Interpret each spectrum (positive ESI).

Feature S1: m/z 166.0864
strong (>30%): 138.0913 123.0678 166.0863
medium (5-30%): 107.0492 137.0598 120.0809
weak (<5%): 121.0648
Likely formula C9H11NO2 ([M+H]+, ion C9H12NO2+). (p = 0.95). RT 2.5 min.
Fragment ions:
  166.0863 C9H12NO2+ precursor
  138.0913 C8H12NO+
  137.0598 C8H9O2+
  123.0678 C7H9NO+•
  120.0809 C8H10N+
  107.0492 C7H7O+

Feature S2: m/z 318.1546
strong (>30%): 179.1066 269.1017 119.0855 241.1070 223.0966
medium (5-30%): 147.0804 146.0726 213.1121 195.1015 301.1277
Likely formula C14H20O7 ([M+NH4]+, ion C14H24NO7+). (p = 1.00). RT 2.7 min.
Fragment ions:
  301.1277 C14H21O7+
  269.1017 C13H17O6+
  241.1070 C12H17O5+
  223.0966 C12H15O4+
  213.1121 C11H17O4+
  195.1015 C11H15O3+
  179.1066 C11H15O2+
  147.0804 C10H11O+
  146.0726 C10H10O+•
  119.0855 C9H11+

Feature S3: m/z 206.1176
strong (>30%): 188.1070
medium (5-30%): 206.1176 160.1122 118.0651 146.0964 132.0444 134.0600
Likely formula C12H15NO2 ([M+H]+, ion C12H16NO2+). (p = 0.96). RT 2.8 min.
Fragment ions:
  206.1176 C12H16NO2+ precursor
  188.1070 C12H14NO+
  160.1122 C11H14N+
  146.0964 C10H12N+
  134.0600 C8H8NO+
  132.0444 C8H6NO+
  118.0651 C8H8N+

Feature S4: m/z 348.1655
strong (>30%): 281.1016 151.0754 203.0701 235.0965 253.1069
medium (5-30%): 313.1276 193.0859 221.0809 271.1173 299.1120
Likely formula C15H22O8 ([M+NH4]+, ion C15H26NO8+). (p = 0.98). RT 2.5 min.
Fragment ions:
  313.1276 C15H21O7+
  299.1120 C14H19O7+
  281.1016 C14H17O6+
  271.1173 C13H19O6+
  253.1069 C13H17O5+
  235.0965 C13H15O4+
  221.0809 C12H13O4+
  203.0701 C12H11O3+
  151.0754 C9H11O2+

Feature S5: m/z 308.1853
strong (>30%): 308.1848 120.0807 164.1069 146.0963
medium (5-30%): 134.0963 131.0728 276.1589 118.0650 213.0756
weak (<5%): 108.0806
The ion is C17H26NO4+. (p = 0.94). RT 2.5 min.
Fragment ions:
  308.1848 C17H26NO4+ precursor
  276.1589 C16H22NO3+
  164.1069 C10H14NO+
  146.0963 C10H12N+
  134.0963 C9H12N+
  131.0728 C9H9N+•
  120.0807 C8H10N+
  118.0650 C8H8N+
  108.0806 C7H10N+

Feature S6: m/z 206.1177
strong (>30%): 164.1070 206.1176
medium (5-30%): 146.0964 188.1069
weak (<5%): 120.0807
Likely formula C12H15NO2 ([M+H]+, ion C12H16NO2+). (p = 0.89). RT 2.7 min.
Fragment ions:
  206.1176 C12H16NO2+ precursor
  188.1069 C12H14NO+
  164.1070 C10H14NO+
  146.0964 C10H12N+
  120.0807 C8H10N+

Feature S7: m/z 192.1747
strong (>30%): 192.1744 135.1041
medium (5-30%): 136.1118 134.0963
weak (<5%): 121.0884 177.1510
The ion is C13H22N+. (p = 0.98). RT 2.3 min.
Fragment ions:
  192.1744 C13H22N+ precursor
  136.1118 C9H14N+
  135.1041 C9H13N+•
  134.0963 C9H12N+

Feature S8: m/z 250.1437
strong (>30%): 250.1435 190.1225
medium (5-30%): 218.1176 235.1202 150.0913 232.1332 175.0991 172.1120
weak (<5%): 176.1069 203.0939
The ion is C14H20NO3+. (p = 0.99). RT 2.8 min.
Fragment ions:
  250.1435 C14H20NO3+ precursor
  235.1202 C13H17NO3+•
  232.1332 C14H18NO2+
  218.1176 C13H16NO2+
  190.1225 C12H16NO+
  176.1069 C11H14NO+
  175.0991 C11H13NO+•
  172.1120 C12H14N+
  150.0913 C9H12NO+

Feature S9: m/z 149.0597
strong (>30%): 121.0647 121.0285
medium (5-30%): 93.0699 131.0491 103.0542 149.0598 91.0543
The ion is C9H9O2+. (p = 1.00). RT 2.8 min.
Fragment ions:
  149.0598 C9H9O2+ precursor
  131.0491 C9H7O+
  121.0647 C8H9O+
  121.0285 C7H5O2+
  103.0542 C8H7+
  93.0699 C7H9+
  91.0543 C7H7+

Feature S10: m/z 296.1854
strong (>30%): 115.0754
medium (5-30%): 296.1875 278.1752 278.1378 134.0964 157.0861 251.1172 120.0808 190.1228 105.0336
Tentative composition C16H26NO4+. (p = 0.84). RT 2.6 min.
Fragment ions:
  296.1875 C16H26NO4+ precursor
  278.1752 C16H24NO3+
  190.1228 C12H16NO+
  157.0861 C8H13O3+
  134.0964 C9H12N+
  120.0808 C8H10N+
  115.0754 C6H11O2+
  105.0336 C7H5O+

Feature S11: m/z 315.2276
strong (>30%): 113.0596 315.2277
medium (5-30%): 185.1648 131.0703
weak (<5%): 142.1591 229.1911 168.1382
Likely formula C16H30N2O4 ([M+H]+, ion C16H31N2O4+). (p = 0.95). RT 2.8 min.
Fragment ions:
  315.2277 C16H31N2O4+ precursor
  185.1648 C10H21N2O+
  142.1591 C9H20N+
  131.0703 C6H11O3+
  113.0596 C6H9O2+

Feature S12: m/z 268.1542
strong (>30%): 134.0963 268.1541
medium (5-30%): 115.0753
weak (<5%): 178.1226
Tentative composition C14H22NO4+. (p = 0.76). RT 2.2 min.
Fragment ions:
  268.1541 C14H22NO4+ precursor
  178.1226 C11H16NO+
  134.0963 C9H12N+
  115.0753 C6H11O2+

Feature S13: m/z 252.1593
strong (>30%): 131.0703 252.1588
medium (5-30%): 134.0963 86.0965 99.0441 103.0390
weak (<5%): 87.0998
Likely formula C14H21NO3 ([M+H]+, ion C14H22NO3+). (p = 0.71). RT 2.2 min.
Fragment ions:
  252.1588 C14H22NO3+ precursor
  134.0963 C9H12N+
  131.0703 C6H11O3+
  103.0390 C4H7O3+
  99.0441 C5H7O2+
  86.0965 C5H12N+

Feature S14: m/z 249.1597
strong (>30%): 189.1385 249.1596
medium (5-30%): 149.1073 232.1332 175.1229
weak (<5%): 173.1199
Likely formula C14H20N2O2 ([M+H]+, ion C14H21N2O2+). Likely class: Carboxylic acids and derivatives. (p = 0.94). RT 2.3 min.
Fragment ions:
  249.1596 C14H21N2O2+ precursor
  232.1332 C14H18NO2+
  189.1385 C12H17N2+
  175.1229 C11H15N2+
  149.1073 C9H13N2+

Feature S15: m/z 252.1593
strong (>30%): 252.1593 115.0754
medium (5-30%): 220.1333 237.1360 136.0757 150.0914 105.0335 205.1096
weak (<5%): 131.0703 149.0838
Likely formula C14H21NO3 ([M+H]+, ion C14H22NO3+). (p = 0.92). RT 2.3 min.
Fragment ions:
  252.1593 C14H22NO3+ precursor
  237.1360 C13H19NO3+•
  220.1333 C13H18NO2+
  205.1096 C12H15NO2+•
  150.0914 C9H12NO+
  149.0838 C9H11NO+•
  136.0757 C8H10NO+
  131.0703 C6H11O3+
  115.0754 C6H11O2+
  105.0335 C7H5O+

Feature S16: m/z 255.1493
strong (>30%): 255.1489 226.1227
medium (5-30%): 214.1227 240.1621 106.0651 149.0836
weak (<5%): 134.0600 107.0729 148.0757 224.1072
The ion is C16H19N2O+. (p = 1.00). RT 2.7 min.
Fragment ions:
  255.1489 C16H19N2O+ precursor
  226.1227 C15H16NO+
  224.1072 C15H14NO+
  214.1227 C14H16NO+
  149.0836 C9H11NO+•
  148.0757 C9H10NO+
  134.0600 C8H8NO+
  107.0729 C7H9N+•
  106.0651 C7H8N+

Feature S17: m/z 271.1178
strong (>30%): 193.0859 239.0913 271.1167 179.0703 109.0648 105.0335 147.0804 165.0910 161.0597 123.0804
The ion is C13H19O6+. (p = 1.00). RT 2.6 min.
Fragment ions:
  271.1167 C13H19O6+ precursor
  239.0913 C12H15O5+
  193.0859 C11H13O3+
  179.0703 C10H11O3+
  165.0910 C10H13O2+
  161.0597 C10H9O2+
  147.0804 C10H11O+
  123.0804 C8H11O+
  109.0648 C7H9O+
  105.0335 C7H5O+

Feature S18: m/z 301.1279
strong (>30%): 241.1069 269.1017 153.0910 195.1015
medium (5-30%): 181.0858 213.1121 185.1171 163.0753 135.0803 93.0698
Likely formula C14H20O7 ([M+H]+, ion C14H21O7+). (p = 0.96). RT 2.7 min.
Fragment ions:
  269.1017 C13H17O6+
  241.1069 C12H17O5+
  213.1121 C11H17O4+
  195.1015 C11H15O3+
  185.1171 C10H17O3+
  181.0858 C10H13O3+
  163.0753 C10H11O2+
  153.0910 C9H13O2+
  135.0803 C9H11O+
  93.0698 C7H9+

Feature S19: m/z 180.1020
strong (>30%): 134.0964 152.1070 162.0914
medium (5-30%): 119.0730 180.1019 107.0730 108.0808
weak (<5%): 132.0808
The ion is C10H14NO2+. Possibly formed in the source. (p = 1.00). RT 2.4 min.
Fragment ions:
  180.1019 C10H14NO2+ precursor
  162.0914 C10H12NO+
  152.1070 C9H14NO+
  134.0964 C9H12N+
  119.0730 C8H9N+•
  108.0808 C7H10N+

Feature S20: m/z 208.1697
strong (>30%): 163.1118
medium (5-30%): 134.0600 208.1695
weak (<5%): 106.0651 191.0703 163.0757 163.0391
The ion is C13H22NO+. (p = 0.97). RT 2.5 min.
Fragment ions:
  208.1695 C13H22NO+ precursor
  163.1118 C11H15O+
  106.0651 C7H8N+

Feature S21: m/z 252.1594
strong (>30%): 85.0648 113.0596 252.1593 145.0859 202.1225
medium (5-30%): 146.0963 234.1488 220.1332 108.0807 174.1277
The ion is C14H22NO3+. (p = 0.99). RT 2.7 min.
Fragment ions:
  252.1593 C14H22NO3+ precursor
  234.1488 C14H20NO2+
  220.1332 C13H18NO2+
  202.1225 C13H16NO+
  174.1277 C12H16N+
  146.0963 C10H12N+
  145.0859 C7H13O3+
  113.0596 C6H9O2+
  108.0807 C7H10N+
  85.0648 C5H9O+

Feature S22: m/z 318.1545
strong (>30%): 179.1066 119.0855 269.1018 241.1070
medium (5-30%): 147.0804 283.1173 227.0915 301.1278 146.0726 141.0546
Likely formula C14H20O7 ([M+NH4]+, ion C14H24NO7+). (p = 0.99). RT 2.8 min.
Fragment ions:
  301.1278 C14H21O7+
  283.1173 C14H19O6+
  269.1018 C13H17O6+
  241.1070 C12H17O5+
  227.0915 C11H15O5+
  179.1066 C11H15O2+
  147.0804 C10H11O+
  146.0726 C10H10O+•
  141.0546 C7H9O3+
  119.0855 C9H11+

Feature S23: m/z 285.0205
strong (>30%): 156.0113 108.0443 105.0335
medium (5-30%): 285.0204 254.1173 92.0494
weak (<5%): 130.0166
Likely formula C10H9ClN4O2S ([M+H]+, ion C10H10ClN4O2S+). Likely class: Benzene and substituted derivatives. (p = 1.00). RT 2.2 min.
Chance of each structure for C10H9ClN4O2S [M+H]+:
  Sulfachloropyridazine, Nc1ccc(S(=O)(=O)Nc2ccc(Cl)nn2)cc1 (0.33)
  Sulfaclozine, Nc1ccc(S(=O)(=O)Nc2cncc(Cl)n2)cc1 (0.14)
  something else (0.53)
Fragment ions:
  285.0204 C10H10ClN4O2S+ precursor
  156.0113 C6H6NO2S+
  108.0443 C6H6NO+
  105.0335 C7H5O+
  92.0494 C6H6N+

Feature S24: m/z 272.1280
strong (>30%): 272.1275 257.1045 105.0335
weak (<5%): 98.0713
The ion is C16H18NO3+. (p = 0.95). RT 2.8 min.
Chance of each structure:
  Tembamide, COc1ccc(C(O)CNC(=O)c2ccccc2)cc1 as [M+H]+ (0.08)
  2-(4-Methylphenyl)-2-oxoethyl benzoate, Cc1ccc(C(=O)COC(=O)c2ccccc2)cc1 as [M+NH4]+ (0.04)
  Illudinine, COc1c2c(c(C(=O)O)c3ccncc13)CC(C)(C)C2 as [M+H]+ (0.04)
  something else (0.84)
Fragment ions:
  272.1275 C16H18NO3+ precursor
  257.1045 C15H15NO3+•
  105.0335 C7H5O+

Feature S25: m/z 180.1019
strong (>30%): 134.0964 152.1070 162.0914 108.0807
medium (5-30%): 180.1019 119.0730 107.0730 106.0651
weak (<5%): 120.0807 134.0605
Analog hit: 2-Hydroxy-N-phenylpropanamide | CC(O)C(=O)Nc1ccccc1 | [M+H]+ | delta +14.0157 | +CH2. That gives C10H13NO2 ([M+H]+). Probably one more CH2 (methylated form or homolog); the site is not known. The scaffold is a hypothesis. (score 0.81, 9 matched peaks). RT 2.3 min.
Fragment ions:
  180.1019 C10H14NO2+ precursor
  162.0914 C10H12NO+
  134.0964 C9H12N+
  134.0605 C8H8NO+
  120.0807 C8H10N+
  108.0807 C7H10N+
  106.0651 C7H8N+

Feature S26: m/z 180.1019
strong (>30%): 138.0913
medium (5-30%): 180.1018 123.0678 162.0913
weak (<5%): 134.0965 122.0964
Likely formula C10H13NO2 ([M+H]+, ion C10H14NO2+). (p = 0.76). RT 2.6 min.
Fragment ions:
  180.1018 C10H14NO2+ precursor
  162.0913 C10H12NO+
  138.0913 C8H12NO+
  134.0965 C9H12N+
  123.0678 C7H9NO+•

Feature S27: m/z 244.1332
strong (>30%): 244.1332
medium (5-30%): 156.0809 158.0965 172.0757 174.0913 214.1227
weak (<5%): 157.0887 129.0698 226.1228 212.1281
The ion is C15H18NO2+. (p = 0.97). RT 2.3 min.
Fragment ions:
  244.1332 C15H18NO2+ precursor
  214.1227 C14H16NO+
  174.0913 C11H12NO+
  172.0757 C11H10NO+
  158.0965 C11H12N+
  157.0887 C11H11N+•
  156.0809 C11H10N+
  129.0698 C10H9+

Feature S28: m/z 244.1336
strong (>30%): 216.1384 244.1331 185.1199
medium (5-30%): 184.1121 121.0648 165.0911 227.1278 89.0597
The ion is C15H18NO2+. (p = 0.99). RT 2.8 min.
Fragment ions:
  244.1331 C15H18NO2+ precursor
  216.1384 C14H18NO+
  185.1199 C13H15N+•
  184.1121 C13H14N+
  165.0911 C10H13O2+
  121.0648 C8H9O+

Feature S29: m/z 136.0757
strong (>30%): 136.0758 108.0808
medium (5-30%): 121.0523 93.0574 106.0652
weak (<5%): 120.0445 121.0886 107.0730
The ion is C8H10NO+. (p = 1.00). RT 2.3 min.
Fragment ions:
  136.0758 C8H10NO+ precursor
  121.0523 C7H7NO+•
  120.0445 C7H6NO+
  108.0808 C7H10N+
  106.0652 C7H8N+
  93.0574 C6H7N+•

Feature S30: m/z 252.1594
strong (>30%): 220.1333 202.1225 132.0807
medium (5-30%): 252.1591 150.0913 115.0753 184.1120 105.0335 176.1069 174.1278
Likely formula C14H21NO3 ([M+H]+, ion C14H22NO3+). (p = 0.97). RT 2.4 min.
Fragment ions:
  252.1591 C14H22NO3+ precursor
  220.1333 C13H18NO2+
  202.1225 C13H16NO+
  184.1120 C13H14N+
  176.1069 C11H14NO+
  174.1278 C12H16N+
  150.0913 C9H12NO+
  132.0807 C9H10N+
  115.0753 C6H11O2+
  105.0335 C7H5O+

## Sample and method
Species: Homo sapiens
Instrument: Q Exactive
Preparation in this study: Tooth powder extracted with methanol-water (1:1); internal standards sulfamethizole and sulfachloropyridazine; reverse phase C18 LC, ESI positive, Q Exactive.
Clinical group: no disease reported
Material: tooth powder
Extract: methanol-water (1:1)
Method: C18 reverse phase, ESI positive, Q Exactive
Data set: phase2 1000 teeth
Accession: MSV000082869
